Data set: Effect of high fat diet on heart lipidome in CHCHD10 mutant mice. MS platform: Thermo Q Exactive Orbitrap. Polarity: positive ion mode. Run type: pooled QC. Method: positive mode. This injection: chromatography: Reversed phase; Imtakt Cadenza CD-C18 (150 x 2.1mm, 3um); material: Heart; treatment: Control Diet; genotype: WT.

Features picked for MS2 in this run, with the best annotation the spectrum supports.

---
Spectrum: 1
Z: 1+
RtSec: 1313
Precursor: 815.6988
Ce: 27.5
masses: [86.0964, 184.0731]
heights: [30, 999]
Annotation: Lipid SM 42:1;O2 (C47H95N2O6P, [M+H]+); chains and positions are not fixed.

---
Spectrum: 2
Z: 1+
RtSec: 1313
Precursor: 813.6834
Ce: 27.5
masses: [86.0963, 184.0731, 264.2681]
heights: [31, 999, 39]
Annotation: [M+H]+ of SM 42:2;O2, C47H93N2O6P (rule-based lipid annotation).

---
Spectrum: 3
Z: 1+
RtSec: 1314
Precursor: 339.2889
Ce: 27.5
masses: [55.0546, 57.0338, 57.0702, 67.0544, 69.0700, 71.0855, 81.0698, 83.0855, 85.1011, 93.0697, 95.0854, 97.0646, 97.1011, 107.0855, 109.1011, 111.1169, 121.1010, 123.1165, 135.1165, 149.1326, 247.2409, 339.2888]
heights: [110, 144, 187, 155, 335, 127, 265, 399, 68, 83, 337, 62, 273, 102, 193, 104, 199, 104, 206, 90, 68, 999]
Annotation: The ion is C21H39O3+. Likely class: Glycerolipids. Possibly formed in the source.
Annotated peaks: 339.2888: precursor; 247.2409: C18H31+; 149.1326: C11H17+; 135.1165: C10H15+; 123.1165: C9H15+; 121.1010: C9H13+; 111.1169: C8H15+; 109.1011: C8H13+; 107.0855: C8H11+; 97.1011: C7H13+; 97.0646: C6H9O+; 95.0854: C7H11+; 93.0697: C7H9+; 85.1011: C6H13+; 83.0855: C6H11+; 81.0698: C6H9+; 71.0855: C5H11+; 69.0700: C5H9+; 67.0544: C5H7+; 57.0702: C4H9+; 57.0338: C3H5O+; 55.0546: C4H7+

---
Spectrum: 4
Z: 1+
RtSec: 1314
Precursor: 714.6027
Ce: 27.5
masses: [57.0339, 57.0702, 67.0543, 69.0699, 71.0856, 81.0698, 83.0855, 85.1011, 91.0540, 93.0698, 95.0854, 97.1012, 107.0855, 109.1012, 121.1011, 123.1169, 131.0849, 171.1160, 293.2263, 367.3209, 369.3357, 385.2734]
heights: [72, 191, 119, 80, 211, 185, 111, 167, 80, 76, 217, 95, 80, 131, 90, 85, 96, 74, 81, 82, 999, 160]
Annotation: C45H80NO5+; most likely C45H76O5 as [M+NH4]+. No structure assigned. Likely class: Glycerolipids.
Annotated peaks: 385.2734: C25H37O3+; 369.3357: C23H45O3+; 367.3209: C23H43O3+; 293.2263: C22H29+; 171.1160: C13H15+; 131.0849: C10H11+; 123.1169: C9H15+; 121.1011: C9H13+; 109.1012: C8H13+; 107.0855: C8H11+; 97.1012: C7H13+; 95.0854: C7H11+; 93.0698: C7H9+; 91.0540: C7H7+; 85.1011: C6H13+; 83.0855: C6H11+; 81.0698: C6H9+; 71.0856: C5H11+; 69.0699: C5H9+; 67.0543: C5H7+; 57.0702: C4H9+; 57.0339: C3H5O+

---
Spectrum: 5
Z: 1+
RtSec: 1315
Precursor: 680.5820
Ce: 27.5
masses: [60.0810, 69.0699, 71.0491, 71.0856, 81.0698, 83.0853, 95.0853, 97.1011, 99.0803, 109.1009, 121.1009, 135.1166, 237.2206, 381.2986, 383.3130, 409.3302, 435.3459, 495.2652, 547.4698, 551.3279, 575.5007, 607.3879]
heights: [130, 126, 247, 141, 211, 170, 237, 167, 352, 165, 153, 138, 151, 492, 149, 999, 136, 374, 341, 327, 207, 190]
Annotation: The ion is C41H78NO6+. Likely class: Glycerolipids.
Annotated peaks: 575.5007: C37H67O4+; 547.4698: C35H63O4+; 435.3459: C27H47O4+; 409.3302: C25H45O4+; 381.2986: C23H41O4+; 237.2206: C16H29O+; 135.1166: C10H15+; 121.1009: C9H13+; 109.1009: C8H13+; 99.0803: C6H11O+; 97.1011: C7H13+; 95.0853: C7H11+; 83.0853: C6H11+; 81.0698: C6H9+; 71.0856: C5H11+; 71.0491: C4H7O+; 69.0699: C5H9+

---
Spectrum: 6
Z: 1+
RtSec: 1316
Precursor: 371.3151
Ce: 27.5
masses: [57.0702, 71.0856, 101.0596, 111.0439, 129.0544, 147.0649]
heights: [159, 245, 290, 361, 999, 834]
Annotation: Neutral formula C22H42O4 ([M+H]+); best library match Di(2-ethylhexyl) adipate, SMILES CCCCC(CC)COC(=O)CCCCC(=O)OCC(CC)CCCC. Class: Lipids and lipid-like molecules > Fatty Acyls.
Annotated peaks: 147.0649: C6H11O4+; 129.0544: C6H9O3+; 111.0439: C6H7O2+; 101.0596: C5H9O2+; 71.0856: C5H11+; 57.0702: C4H9+

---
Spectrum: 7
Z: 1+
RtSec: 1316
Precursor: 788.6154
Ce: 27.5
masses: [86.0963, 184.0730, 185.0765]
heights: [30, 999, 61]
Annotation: C44H87NO8P+; most likely C44H86NO8P as [M+H]+. No structure assigned. Likely class: Glycerophospholipids.

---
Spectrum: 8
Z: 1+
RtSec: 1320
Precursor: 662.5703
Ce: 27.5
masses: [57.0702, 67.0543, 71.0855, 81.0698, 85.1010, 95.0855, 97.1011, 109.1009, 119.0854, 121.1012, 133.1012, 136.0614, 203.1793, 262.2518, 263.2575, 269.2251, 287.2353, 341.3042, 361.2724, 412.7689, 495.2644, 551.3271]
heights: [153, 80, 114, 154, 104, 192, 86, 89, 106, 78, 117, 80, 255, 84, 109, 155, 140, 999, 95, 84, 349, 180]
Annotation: diacylglycerol; DG 18:0_20:4; C41H72O5; [M+NH4]+.
Annotated peaks: 361.2724: C23H37O3+; 341.3042: C21H41O3+; 269.2251: C20H29+; 262.2518: C18H32N+; 203.1793: C15H23+; 133.1012: C10H13+; 121.1012: C9H13+; 119.0854: C9H11+; 109.1009: C8H13+; 97.1011: C7H13+; 95.0855: C7H11+; 85.1010: C6H13+; 81.0698: C6H9+; 71.0855: C5H11+; 67.0543: C5H7+; 57.0702: C4H9+

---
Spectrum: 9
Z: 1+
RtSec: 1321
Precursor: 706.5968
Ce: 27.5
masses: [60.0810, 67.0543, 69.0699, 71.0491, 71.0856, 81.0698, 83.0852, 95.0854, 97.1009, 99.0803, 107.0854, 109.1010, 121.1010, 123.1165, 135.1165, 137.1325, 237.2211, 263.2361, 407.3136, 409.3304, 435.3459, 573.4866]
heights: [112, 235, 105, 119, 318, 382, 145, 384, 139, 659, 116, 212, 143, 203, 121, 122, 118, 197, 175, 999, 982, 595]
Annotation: The ion is C43H80NO6+. Likely class: Glycerolipids.
Annotated peaks: 573.4866: C37H65O4+; 435.3459: C27H47O4+; 409.3304: C25H45O4+; 407.3136: C25H43O4+; 263.2361: C18H31O+; 237.2211: C16H29O+; 137.1325: C10H17+; 135.1165: C10H15+; 123.1165: C9H15+; 121.1010: C9H13+; 109.1010: C8H13+; 107.0854: C8H11+; 99.0803: C6H11O+; 97.1009: C7H13+; 95.0854: C7H11+; 83.0852: C6H11+; 81.0698: C6H9+; 71.0856: C5H11+; 71.0491: C4H7O+; 69.0699: C5H9+; 67.0543: C5H7+

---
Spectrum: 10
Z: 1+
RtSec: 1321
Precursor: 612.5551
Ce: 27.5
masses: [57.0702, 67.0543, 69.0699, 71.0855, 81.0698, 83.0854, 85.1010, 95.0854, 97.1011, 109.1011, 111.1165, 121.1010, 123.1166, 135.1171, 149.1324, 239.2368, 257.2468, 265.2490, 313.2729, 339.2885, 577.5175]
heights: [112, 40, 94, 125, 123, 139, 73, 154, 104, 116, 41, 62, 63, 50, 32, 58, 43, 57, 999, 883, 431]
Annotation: Fragments are those of a diacylglycerol. Mass fits DG 16:0_18:1, C37H70O5, as [M+NH4]+.
Annotated peaks: 577.5175: C37H69O4+; 339.2885: C21H39O3+; 313.2729: C19H37O3+; 257.2468: C16H33O2+; 239.2368: C16H31O+; 135.1171: C10H15+; 123.1166: C9H15+; 121.1010: C9H13+; 111.1165: C8H15+; 109.1011: C8H13+; 97.1011: C7H13+; 95.0854: C7H11+; 85.1010: C6H13+; 83.0854: C6H11+; 81.0698: C6H9+; 71.0855: C5H11+; 69.0699: C5H9+; 57.0702: C4H9+

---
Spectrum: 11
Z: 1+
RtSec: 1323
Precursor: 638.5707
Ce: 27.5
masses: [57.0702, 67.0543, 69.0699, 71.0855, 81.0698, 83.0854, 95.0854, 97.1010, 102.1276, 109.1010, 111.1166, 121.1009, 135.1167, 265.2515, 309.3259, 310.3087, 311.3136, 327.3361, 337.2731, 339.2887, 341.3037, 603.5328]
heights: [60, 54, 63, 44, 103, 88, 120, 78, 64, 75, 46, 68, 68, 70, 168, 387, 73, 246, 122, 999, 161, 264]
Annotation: Head-group and chain ions give diacylglycerol: DG 18:1_18:1, C39H72O5, [M+NH4]+.
Annotated peaks: 603.5328: C39H71O4+; 341.3037: C21H41O3+; 339.2887: C21H39O3+; 337.2731: C21H37O3+; 265.2515: C18H33O+; 135.1167: C10H15+; 121.1009: C9H13+; 111.1166: C8H15+; 109.1010: C8H13+; 102.1276: C6H16N+; 97.1010: C7H13+; 95.0854: C7H11+; 83.0854: C6H11+; 81.0698: C6H9+; 71.0855: C5H11+; 69.0699: C5H9+; 67.0543: C5H7+; 57.0702: C4H9+

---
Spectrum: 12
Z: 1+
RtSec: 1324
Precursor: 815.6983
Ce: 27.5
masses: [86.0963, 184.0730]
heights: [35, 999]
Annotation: Lipid SM 42:1;O2 (C47H95N2O6P, [M+H]+); chains and positions are not fixed.

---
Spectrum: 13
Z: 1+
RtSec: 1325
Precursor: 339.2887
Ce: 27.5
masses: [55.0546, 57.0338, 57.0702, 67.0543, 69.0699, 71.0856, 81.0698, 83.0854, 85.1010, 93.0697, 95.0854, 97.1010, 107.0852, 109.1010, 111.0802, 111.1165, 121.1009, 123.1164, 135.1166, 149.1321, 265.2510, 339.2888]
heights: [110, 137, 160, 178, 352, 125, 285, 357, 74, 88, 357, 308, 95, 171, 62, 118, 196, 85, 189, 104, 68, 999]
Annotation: The ion is C21H39O3+. Likely class: Glycerolipids. Possibly formed in the source.
Annotated peaks: 339.2888: precursor; 149.1321: C11H17+; 135.1166: C10H15+; 123.1164: C9H15+; 121.1009: C9H13+; 111.1165: C8H15+; 111.0802: C7H11O+; 109.1010: C8H13+; 107.0852: C8H11+; 97.1010: C7H13+; 95.0854: C7H11+; 93.0697: C7H9+; 85.1010: C6H13+; 83.0854: C6H11+; 81.0698: C6H9+; 71.0856: C5H11+; 69.0699: C5H9+; 67.0543: C5H7+; 57.0702: C4H9+; 57.0338: C3H5O+; 55.0546: C4H7+

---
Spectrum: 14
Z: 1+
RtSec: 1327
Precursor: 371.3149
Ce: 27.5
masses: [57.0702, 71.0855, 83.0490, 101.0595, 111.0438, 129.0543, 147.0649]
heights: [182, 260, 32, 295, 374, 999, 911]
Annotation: Level 2: Di(2-ethylhexyl) adipate | C22H42O4 | [M+H]+ | CCCCC(CC)COC(=O)CCCCC(=O)OCC(CC)CCCC. Compound class: Lipids and lipid-like molecules / Fatty Acyls.
Annotated peaks: 147.0649: C6H11O4+; 129.0543: C6H9O3+; 111.0438: C6H7O2+; 101.0595: C5H9O2+; 71.0855: C5H11+; 57.0702: C4H9+

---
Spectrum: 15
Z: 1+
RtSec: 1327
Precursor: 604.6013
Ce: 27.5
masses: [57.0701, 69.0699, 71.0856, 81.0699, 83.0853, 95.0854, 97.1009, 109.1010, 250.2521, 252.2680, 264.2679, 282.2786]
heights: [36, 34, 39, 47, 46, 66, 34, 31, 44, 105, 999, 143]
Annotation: ceramide; Cer 18:1;O2/22:0; C40H79NO3; [M+H-H2O]+.
Annotated peaks: 282.2786: C18H36NO+; 264.2679: C18H34N+; 252.2680: C17H34N+; 250.2521: C17H32N+; 95.0854: C7H11+; 83.0853: C6H11+; 81.0699: C6H9+

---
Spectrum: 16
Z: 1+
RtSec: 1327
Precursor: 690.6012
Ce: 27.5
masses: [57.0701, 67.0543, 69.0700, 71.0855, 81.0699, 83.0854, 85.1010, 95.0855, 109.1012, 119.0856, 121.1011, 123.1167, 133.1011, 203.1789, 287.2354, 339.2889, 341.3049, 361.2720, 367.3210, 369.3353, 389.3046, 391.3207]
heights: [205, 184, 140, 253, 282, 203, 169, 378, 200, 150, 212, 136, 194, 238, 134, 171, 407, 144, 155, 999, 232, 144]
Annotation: [M+NH4]+ of DG 40:4, C43H76O5 (rule-based lipid annotation).
Annotated peaks: 391.3207: C25H43O3+; 389.3046: C25H41O3+; 369.3353: C23H45O3+; 367.3210: C23H43O3+; 361.2720: C23H37O3+; 341.3049: C21H41O3+; 339.2889: C21H39O3+; 287.2354: C20H31O+; 203.1789: C15H23+; 133.1011: C10H13+; 123.1167: C9H15+; 121.1011: C9H13+; 119.0856: C9H11+; 109.1012: C8H13+; 95.0855: C7H11+; 85.1010: C6H13+; 83.0854: C6H11+; 81.0699: C6H9+; 71.0855: C5H11+; 69.0700: C5H9+; 67.0543: C5H7+; 57.0701: C4H9+

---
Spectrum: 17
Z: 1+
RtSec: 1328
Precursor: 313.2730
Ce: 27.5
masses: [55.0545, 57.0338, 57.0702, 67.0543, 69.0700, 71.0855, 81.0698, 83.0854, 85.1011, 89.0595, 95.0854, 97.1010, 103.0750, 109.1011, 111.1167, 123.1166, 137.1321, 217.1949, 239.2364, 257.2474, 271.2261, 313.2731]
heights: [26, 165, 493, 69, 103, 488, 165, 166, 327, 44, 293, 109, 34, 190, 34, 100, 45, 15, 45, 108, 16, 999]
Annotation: The ion is C19H37O3+. Likely class: Glycerolipids.
Annotated peaks: 313.2731: precursor; 257.2474: C16H33O2+; 239.2364: C16H31O+; 137.1321: C10H17+; 123.1166: C9H15+; 111.1167: C8H15+; 109.1011: C8H13+; 103.0750: C5H11O2+; 97.1010: C7H13+; 95.0854: C7H11+; 85.1011: C6H13+; 83.0854: C6H11+; 81.0698: C6H9+; 71.0855: C5H11+; 69.0700: C5H9+; 67.0543: C5H7+; 57.0702: C4H9+; 57.0338: C3H5O+; 55.0545: C4H7+

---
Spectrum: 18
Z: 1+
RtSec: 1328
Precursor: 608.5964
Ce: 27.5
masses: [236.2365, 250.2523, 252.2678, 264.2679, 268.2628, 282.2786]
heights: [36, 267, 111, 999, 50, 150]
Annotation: Head-group and chain ions give ceramide: Cer 18:1;O2/21:0, C39H77NO3, [M+H]+.
Annotated peaks: 282.2786: C18H36NO+; 268.2628: C17H34NO+; 264.2679: C18H34N+; 252.2678: C17H34N+; 250.2523: C17H32N+

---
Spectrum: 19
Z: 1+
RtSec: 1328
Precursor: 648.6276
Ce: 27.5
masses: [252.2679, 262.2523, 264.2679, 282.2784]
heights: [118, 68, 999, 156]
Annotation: Fragments are those of a ceramide. Mass fits Cer 18:1;O2/24:1, C42H81NO3, as [M+H]+.
Annotated peaks: 282.2784: C18H36NO+; 264.2679: C18H34N+; 262.2523: C18H32N+; 252.2679: C17H34N+

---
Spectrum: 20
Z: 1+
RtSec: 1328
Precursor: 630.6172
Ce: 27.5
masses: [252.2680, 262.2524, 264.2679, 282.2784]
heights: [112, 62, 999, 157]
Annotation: Head-group and chain ions give ceramide: Cer 18:1;O2/24:1, C42H81NO3, [M+H-H2O]+.
Annotated peaks: 282.2784: C18H36NO+; 264.2679: C18H34N+; 262.2524: C18H32N+; 252.2680: C17H34N+
